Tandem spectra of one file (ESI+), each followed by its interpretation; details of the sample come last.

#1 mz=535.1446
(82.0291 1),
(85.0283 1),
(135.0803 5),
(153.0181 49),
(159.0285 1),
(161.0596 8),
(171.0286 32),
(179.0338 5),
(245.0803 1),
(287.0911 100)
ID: The ion is C25H27O13+. (p = 1.00). Observed at 11.4 min.
Fragment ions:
- m/z 135.0803 C9H11O+
- m/z 153.0181 C7H5O4+
- m/z 161.0596 C10H9O2+
- m/z 171.0286 C7H7O5+
- m/z 179.0338 C9H7O4+
- m/z 287.0911 C16H15O5+

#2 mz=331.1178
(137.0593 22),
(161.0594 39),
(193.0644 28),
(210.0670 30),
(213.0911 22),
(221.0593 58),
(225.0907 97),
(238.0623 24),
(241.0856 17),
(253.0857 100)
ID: Ion C18H19O6+, likely [M+H]+ of C18H18O6; structure open. (p = 0.95). Observed at 11.1 min.
Candidates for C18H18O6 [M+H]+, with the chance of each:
- 0.34 Ficusal, COc1cc(C2Oc3c(OC)cc(C=O)cc3C2CO)ccc1O
- 0.05 COc1cc(O)cc(C2Oc3c(OC)cc(C=O)cc3C2CO)c1
- 0.05 3,4-bis(4-hydroxy-3-methoxyphenyl)oxolan-2-one, COc1cc(C2COC(=O)C2c2ccc(O)c(OC)c2)ccc1O
- 0.56 other
Fragment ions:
- m/z 137.0593 C8H9O2+
- m/z 161.0594 C10H9O2+
- m/z 193.0644 C14H9O+
- m/z 210.0670 C14H10O2+•
- m/z 213.0911 C14H13O2+
- m/z 221.0593 C15H9O2+
- m/z 225.0907 C15H13O2+
- m/z 238.0623 C15H10O3+•
- m/z 241.0856 C15H13O3+ (loss of C3H6O3)
- m/z 253.0857 C16H13O3+ (loss of C2H6O3)

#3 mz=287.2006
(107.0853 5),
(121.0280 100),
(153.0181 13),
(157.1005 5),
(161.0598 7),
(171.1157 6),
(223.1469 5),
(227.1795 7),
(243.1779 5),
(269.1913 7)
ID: The ion is C19H27O2+. (p = 1.00). Observed at 11.1 min.
Candidates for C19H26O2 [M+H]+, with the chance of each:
- 0.30 heptadeca-8,15-dien-11,13-diynyl acetate, CC=CC#CC#CCC=CCCCCCCCOC(C)=O
- 0.70 other
Fragment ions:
- m/z 107.0853 C8H11+
- m/z 121.0280 C7H5O2+
- m/z 157.1005 C12H13+
- m/z 161.0598 C10H9O2+
- m/z 171.1157 C13H15+
- m/z 223.1469 C17H19+ (loss of C2H8O2)
- m/z 227.1795 C17H23+ (loss of C2H4O2)

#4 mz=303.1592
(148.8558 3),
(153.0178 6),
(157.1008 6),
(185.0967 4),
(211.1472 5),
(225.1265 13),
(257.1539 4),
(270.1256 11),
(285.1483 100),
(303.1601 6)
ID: The ion is C18H23O4+. (p = 1.00). Observed at 11.3 min.
Fragment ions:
- m/z 153.0178 C7H5O4+
- m/z 157.1008 C12H13+
- m/z 211.1472 C16H19+ (loss of C2H4O4)
- m/z 225.1265 C16H17O+ (loss of C2H6O3)
- m/z 285.1483 C18H21O3+ (loss of H2O)
- m/z 303.1601 C18H23O4+ precursor

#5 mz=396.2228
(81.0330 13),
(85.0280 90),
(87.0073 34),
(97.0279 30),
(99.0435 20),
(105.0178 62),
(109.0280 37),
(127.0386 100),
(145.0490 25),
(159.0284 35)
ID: Ion C17H34NO9+, likely [M+NH4]+ of C17H30O9; structure open. (p = 1.00). Observed at 11.4 min.
Candidates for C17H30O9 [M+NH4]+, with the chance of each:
- 0.17 CCCCCCCCOC1OC(COC(=O)CC(=O)O)C(O)C(O)C1O (in silico)
- 0.83 other
Fragment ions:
- m/z 81.0330 C5H5O+
- m/z 85.0280 C4H5O2+
- m/z 87.0073 C3H3O3+
- m/z 97.0279 C5H5O2+
- m/z 99.0435 C5H7O2+
- m/z 105.0178 C3H5O4+
- m/z 109.0280 C6H5O2+
- m/z 127.0386 C6H7O3+
- m/z 145.0490 C6H9O4+
- m/z 159.0284 C6H7O5+

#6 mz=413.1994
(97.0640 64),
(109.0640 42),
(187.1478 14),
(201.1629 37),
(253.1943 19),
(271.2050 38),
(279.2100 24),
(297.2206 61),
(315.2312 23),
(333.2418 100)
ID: Ion C21H33O6S+, likely [M+H]+ of C21H32O6S; structure open. Likely class: Steroids and steroid derivatives. (p = 0.99). Observed at 11.6 min.
Fragment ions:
- m/z 97.0640 C6H9O+
- m/z 109.0640 C7H9O+
- m/z 187.1478 C14H19+
- m/z 201.1629 C15H21+
- m/z 253.1943 C19H25+
- m/z 271.2050 C19H27O+
- m/z 315.2312 C21H31O2+ (loss of H2O4S)
- m/z 333.2418 C21H33O3+ (loss of SO3)

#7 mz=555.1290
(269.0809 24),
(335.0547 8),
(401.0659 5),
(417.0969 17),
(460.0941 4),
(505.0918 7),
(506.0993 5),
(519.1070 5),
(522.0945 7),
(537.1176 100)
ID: Ion C31H23O10+, likely [M+H]+ of C31H22O10; structure open. (p = 0.96). Observed at 11.3 min.
Fragment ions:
- m/z 269.0809 C16H13O4+
- m/z 335.0547 C19H11O6+
- m/z 505.0918 C30H17O8+ (loss of CH6O2)
- m/z 519.1070 C31H19O8+ (loss of 2 H2O)
- m/z 537.1176 C31H21O9+ (loss of H2O)

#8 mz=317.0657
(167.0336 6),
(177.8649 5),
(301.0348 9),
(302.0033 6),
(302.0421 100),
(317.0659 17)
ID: The ion is C16H13O7+. (p = 1.00). Observed at 11.5 min.
Fragment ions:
- m/z 167.0336 C8H7O4+
- m/z 302.0421 C15H10O7+•
- m/z 317.0659 C16H13O7+ precursor

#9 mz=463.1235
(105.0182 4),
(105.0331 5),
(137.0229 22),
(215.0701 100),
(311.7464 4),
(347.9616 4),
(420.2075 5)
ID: The ion is C22H23O11+. (p = 0.99). Observed at 11.1 min.
Fragment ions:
- m/z 105.0331 C7H5O+
- m/z 137.0229 C7H5O3+
- m/z 215.0701 C13H11O3+

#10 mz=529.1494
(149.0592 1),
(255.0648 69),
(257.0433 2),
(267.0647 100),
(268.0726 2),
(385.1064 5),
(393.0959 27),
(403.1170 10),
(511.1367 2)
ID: The ion is C30H25O9+. (p = 0.99). Observed at 11.6 min.
Fragment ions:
- m/z 255.0648 C15H11O4+
- m/z 267.0647 C16H11O4+
- m/z 385.1064 C24H17O5+
- m/z 393.0959 C22H17O7+
- m/z 403.1170 C24H19O6+

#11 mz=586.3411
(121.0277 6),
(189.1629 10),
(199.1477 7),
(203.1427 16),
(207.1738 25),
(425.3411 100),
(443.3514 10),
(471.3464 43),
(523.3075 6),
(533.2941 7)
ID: Ion C30H52NO8S+, likely [M+NH4]+ of C30H48O8S; structure open. (p = 0.98). Observed at 11.6 min.
Fragment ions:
- m/z 121.0277 C7H5O2+
- m/z 189.1629 C14H21+
- m/z 199.1477 C15H19+
- m/z 203.1427 C14H19O+
- m/z 207.1738 C14H23O+
- m/z 425.3411 C29H45O2+
- m/z 443.3514 C29H47O3+
- m/z 523.3075 C29H47O6S+ (loss of CH5NO2)

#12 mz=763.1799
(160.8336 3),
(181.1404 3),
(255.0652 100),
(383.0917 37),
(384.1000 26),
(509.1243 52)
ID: Unassigned. Observed at 11.4 min.

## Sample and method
Source: Sorghum bicolor
Acquired on: Orbitrap Fusion
This injection: strain: accession PI56; material: root; method: HSS T3 reversed-phase LC, positive ESI, Orbitrap Fusion
Project: Sorghum Root Metabolomics
